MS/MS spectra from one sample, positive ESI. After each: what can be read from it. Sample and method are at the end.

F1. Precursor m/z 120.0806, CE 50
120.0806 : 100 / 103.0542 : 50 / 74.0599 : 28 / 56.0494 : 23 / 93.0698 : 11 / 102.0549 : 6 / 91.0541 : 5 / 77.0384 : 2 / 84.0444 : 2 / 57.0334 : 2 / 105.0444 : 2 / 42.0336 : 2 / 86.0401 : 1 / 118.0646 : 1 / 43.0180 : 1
Ion formula C8H10N+; adduct and structure open. Possibly formed in the source. (p = 1.00). RT = 690 s.
Assigned peaks: 120.0806 C8H10N+ (precursor) | 103.0542 C8H7+ loss of NH3 | 93.0698 C7H9+ loss of HCN | 91.0541 C7H7+ loss of CH3N | 77.0384 C6H5+ loss of C2H5N | 56.0494 C3H6N+ loss of C5H4

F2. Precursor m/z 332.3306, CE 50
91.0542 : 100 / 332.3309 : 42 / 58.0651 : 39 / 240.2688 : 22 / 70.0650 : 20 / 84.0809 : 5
Ion formula C23H42N+; adduct and structure open. Class: Benzene and substituted derivatives. (p = 1.00). RT = 691 s.
Assigned peaks: 332.3309 C23H42N+ (precursor) | 240.2688 C16H34N+ loss of C7H8 | 91.0542 C7H7+ | 84.0809 C5H10N+ | 70.0650 C4H8N+ | 58.0651 C3H8N+

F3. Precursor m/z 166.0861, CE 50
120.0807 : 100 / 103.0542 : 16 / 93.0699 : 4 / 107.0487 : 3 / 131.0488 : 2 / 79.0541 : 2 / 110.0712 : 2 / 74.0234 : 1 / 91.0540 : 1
[M+H]+, C9H11NO2, NC(Cc1ccccc1)C(=O)O, Phenylalanine [level 2]. Compound class: Organic acids and derivatives / Carboxylic acids and derivatives. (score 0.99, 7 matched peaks). RT = 691 s.
Assigned peaks: 131.0488 C9H7O+ loss of H2O + NH3 | 120.0807 C8H10N+ loss of CH2O2 | 107.0487 C7H7O+ loss of C2H5NO | 103.0542 C8H7+ loss of CH5NO2 | 93.0699 C7H9+ loss of C2H3NO2 | 91.0540 C7H7+ loss of C2H5NO2 | 79.0541 C6H7+ loss of C3H5NO2

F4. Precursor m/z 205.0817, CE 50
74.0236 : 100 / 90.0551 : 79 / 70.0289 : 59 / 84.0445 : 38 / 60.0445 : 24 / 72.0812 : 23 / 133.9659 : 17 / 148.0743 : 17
C7H13N2O5+; most likely C7H12N2O5 as [M+H]+. No structure assigned. (p = 0.95). RT = 689 s.
Assigned peaks: 90.0551 C3H8NO2+ | 84.0445 C4H6NO+ | 74.0236 C2H4NO2+ | 72.0812 C4H10N+ | 70.0289 C3H4NO+ | 60.0445 C2H6NO+
Structure candidates for C7H12N2O5 [M+H]+, most likely first: beta-aspartyl-alanine, CC(NC(=O)CC(N)C(=O)O)C(=O)O 0.38 | aspartylalanine, CC(NC(=O)C(N)CC(=O)O)C(=O)O 0.14 | Ala-asp, CC(N)C(=O)NC(CC(=O)O)C(=O)O 0.03 | none of these 0.45

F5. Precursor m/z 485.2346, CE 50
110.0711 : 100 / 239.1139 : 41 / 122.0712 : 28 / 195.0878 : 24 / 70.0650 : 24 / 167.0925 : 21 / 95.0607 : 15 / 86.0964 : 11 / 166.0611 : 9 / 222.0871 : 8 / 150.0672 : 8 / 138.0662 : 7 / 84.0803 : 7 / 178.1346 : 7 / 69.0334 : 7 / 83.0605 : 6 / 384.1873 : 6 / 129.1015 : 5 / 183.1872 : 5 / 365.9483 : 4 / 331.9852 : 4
C20H33N6O8+; most likely C20H32N6O8 as [M+H]+. No structure assigned. Class: Polypeptides. (p = 0.99). RT = 690 s.
Assigned peaks: 384.1873 C16H26N5O6+ | 239.1139 C10H15N4O3+ | 222.0871 C10H12N3O3+ | 195.0878 C8H11N4O2+ | 178.1346 C10H16N3+ | 167.0925 C7H11N4O+ | 166.0611 C7H8N3O2+ | 138.0662 C6H8N3O+ | 129.1015 C6H13N2O+ | 122.0712 C6H8N3+ | 110.0711 C5H8N3+ | 95.0607 C5H7N2+ | 86.0964 C5H12N+ | 84.0803 C5H10N+ | 83.0605 C4H7N2+ | 70.0650 C4H8N+ | 69.0334 C4H5O+

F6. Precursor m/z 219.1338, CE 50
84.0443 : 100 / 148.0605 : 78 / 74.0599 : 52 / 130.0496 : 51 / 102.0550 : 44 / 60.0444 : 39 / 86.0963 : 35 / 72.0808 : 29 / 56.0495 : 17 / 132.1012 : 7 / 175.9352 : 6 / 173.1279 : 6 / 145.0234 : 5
C9H19N2O4+; most likely C9H18N2O4 as [M+H]+. No structure assigned. Class: Carboxylic acids and derivatives. (p = 0.98). RT = 691 s.
Assigned peaks: 173.1279 C8H17N2O2+ loss of CH2O2 | 148.0605 C5H10NO4+ loss of C4H9N | 132.1012 C6H14NO2+ loss of C3H5NO2 | 130.0496 C5H8NO3+ loss of C4H11NO | 102.0550 C4H8NO2+ | 86.0963 C5H12N+ | 84.0443 C4H6NO+ | 74.0599 C3H8NO+ | 72.0808 C4H10N+ | 60.0444 C2H6NO+ | 56.0495 C3H6N+

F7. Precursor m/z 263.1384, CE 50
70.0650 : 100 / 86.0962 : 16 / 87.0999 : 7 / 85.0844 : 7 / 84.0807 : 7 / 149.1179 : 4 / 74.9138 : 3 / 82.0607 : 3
C14H19N2O3+; most likely C14H18N2O3 as [M+H]+. No structure assigned. (p = 0.97). RT = 690 s.
Assigned peaks: 86.0962 C5H12N+ | 84.0807 C5H10N+ | 70.0650 C4H8N+
Structure candidates for C14H18N2O3 [M+H]+, most likely first: Prolylyphenylalanine, O=C(O)C(Cc1ccccc1)NC(=O)C1CCCN1 0.16 | none of these 0.84

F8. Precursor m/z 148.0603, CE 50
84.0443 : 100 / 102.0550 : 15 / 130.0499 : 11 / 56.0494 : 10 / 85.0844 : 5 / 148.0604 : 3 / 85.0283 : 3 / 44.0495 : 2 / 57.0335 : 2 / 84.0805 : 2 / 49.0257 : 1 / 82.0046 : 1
C5H9NO4, seen as [M+H]+. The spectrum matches glutamic acid, NC(CCC(=O)O)C(=O)O (MSI level 2). Class: Carboxylic acids and derivatives. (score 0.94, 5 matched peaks) Possibly an in-source product of F6. RT = 690 s.
Assigned peaks: 148.0604 C5H10NO4+ (precursor) | 130.0499 C5H8NO3+ loss of H2O | 102.0550 C4H8NO2+ loss of CH2O2 | 85.0283 C4H5O2+ loss of CH5NO2 | 84.0443 C4H6NO+ loss of CH2O2 + H2O | 56.0494 C3H6N+ loss of C2H4O4

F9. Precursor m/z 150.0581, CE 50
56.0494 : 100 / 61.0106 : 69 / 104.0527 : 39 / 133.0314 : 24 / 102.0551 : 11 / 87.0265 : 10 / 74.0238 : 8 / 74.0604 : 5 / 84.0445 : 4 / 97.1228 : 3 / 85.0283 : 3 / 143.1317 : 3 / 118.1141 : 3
[M+H]+ of Methionine (C5H11NO2S); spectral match. CSCCC(N)C(=O)O. Belongs to Organic acids and derivatives / Carboxylic acids and derivatives. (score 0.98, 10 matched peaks). RT = 690 s.
Assigned peaks: 133.0314 C5H9O2S+ loss of NH3 | 104.0527 C4H10NS+ loss of CH2O2 | 102.0551 C4H8NO2+ loss of CH4S | 87.0265 C4H7S+ loss of CH5NO2 | 85.0283 C4H5O2+ loss of CH7NS | 84.0445 C4H6NO+ loss of CH6OS | 74.0604 C3H8NO+ loss of C2H4OS | 74.0238 C2H4NO2+ loss of C3H8S | 61.0106 C2H5S+ loss of C3H7NO2 | 56.0494 C3H6N+ loss of C2H6O2S

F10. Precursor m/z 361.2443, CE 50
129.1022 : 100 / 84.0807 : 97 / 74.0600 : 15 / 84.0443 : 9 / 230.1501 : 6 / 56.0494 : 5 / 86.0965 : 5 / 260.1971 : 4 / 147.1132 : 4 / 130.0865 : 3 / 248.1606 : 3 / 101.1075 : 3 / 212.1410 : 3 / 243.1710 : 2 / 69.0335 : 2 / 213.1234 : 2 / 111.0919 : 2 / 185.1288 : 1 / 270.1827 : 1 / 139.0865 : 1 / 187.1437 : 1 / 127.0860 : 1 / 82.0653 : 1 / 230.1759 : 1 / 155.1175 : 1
C16H33N4O5+; most likely C16H32N4O5 as [M+H]+. No structure assigned. Class: Polypeptides. (p = 1.00). RT = 690 s.
Assigned peaks: 260.1971 C12H26N3O3+ | 230.1501 C10H20N3O3+ | 129.1022 C6H13N2O+ | 86.0965 C5H12N+ | 84.0807 C5H10N+ | 84.0443 C4H6NO+ | 74.0600 C3H8NO+ | 56.0494 C3H6N+
Structure candidates for C16H32N4O5 [M+H]+, most likely first: Thr-Lys-Leu, CC(C)CC(NC(=O)C(CCCCN)NC(=O)C(N)C(C)O)C(=O)O 0.27 | Thr-Lys-Ile, CCC(C)C(NC(=O)C(CCCCN)NC(=O)C(N)C(C)O)C(=O)O 0.05 | none of these 0.68

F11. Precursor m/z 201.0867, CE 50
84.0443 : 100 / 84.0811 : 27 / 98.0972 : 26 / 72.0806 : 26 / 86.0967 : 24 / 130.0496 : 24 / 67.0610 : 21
Ion formula C8H13N2O4+; adduct and structure open. Class: Carboxylic acids and derivatives. (p = 0.99). RT = 689 s.
Assigned peaks: 130.0496 C5H8NO3+ loss of C3H5NO | 98.0972 C6H12N+ | 86.0967 C5H12N+ | 84.0811 C5H10N+ | 84.0443 C4H6NO+ | 72.0806 C4H10N+
Structure candidates, most likely first: Alanine glutamate, CC(N)C(=O)NC(CCC(=O)O)C(=O)O as [M+H-H2O]+ 0.19 | 2-amino-5-oxo-5-(prop-2-enoylamino)pentanoic acid, C=CC(=O)NC(=O)CCC(N)C(=O)O as [M+H]+ 0.12 | 5-amino-5-oxo-2-(prop-2-enoylamino)pentanoic acid, C=CC(=O)NC(CCC(N)=O)C(=O)O as [M+H]+ 0.06 | CC(N)C(=O)N1C(=O)CCC1C(=O)O as [M+H]+ 0.04 | none of these 0.59

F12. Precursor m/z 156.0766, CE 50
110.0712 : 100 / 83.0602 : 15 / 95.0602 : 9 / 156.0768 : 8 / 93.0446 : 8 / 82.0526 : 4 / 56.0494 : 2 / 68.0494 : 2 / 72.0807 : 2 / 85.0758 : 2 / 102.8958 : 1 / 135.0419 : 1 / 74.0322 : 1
C6H9N3O2, seen as [M+H]+. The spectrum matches histidine, NC(Cc1cnc[nH]1)C(=O)O (MSI level 2). A positional isomer or stereoisomer could give the same spectrum. Class: Organic acids and derivatives > Carboxylic acids and derivatives. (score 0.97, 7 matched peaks). RT = 691 s.
Assigned peaks: 156.0768 C6H10N3O2+ (precursor) | 110.0712 C5H8N3+ histidine immonium | 95.0602 C5H7N2+ loss of CH3NO2 | 93.0446 C5H5N2+ loss of CH5NO2 | 83.0602 C4H7N2+ (piece *Cc1cnc[nH]1) | 68.0494 C4H6N+ loss of C2H4N2O2 | 56.0494 C3H6N+

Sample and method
Organism: Escherichia coli
Acquired on: Thermo Orbitrap Exploris 240
Run details: dose: 4x MIC; strain: clinical isolate; material: culture supernatant; time: 4 h
Project: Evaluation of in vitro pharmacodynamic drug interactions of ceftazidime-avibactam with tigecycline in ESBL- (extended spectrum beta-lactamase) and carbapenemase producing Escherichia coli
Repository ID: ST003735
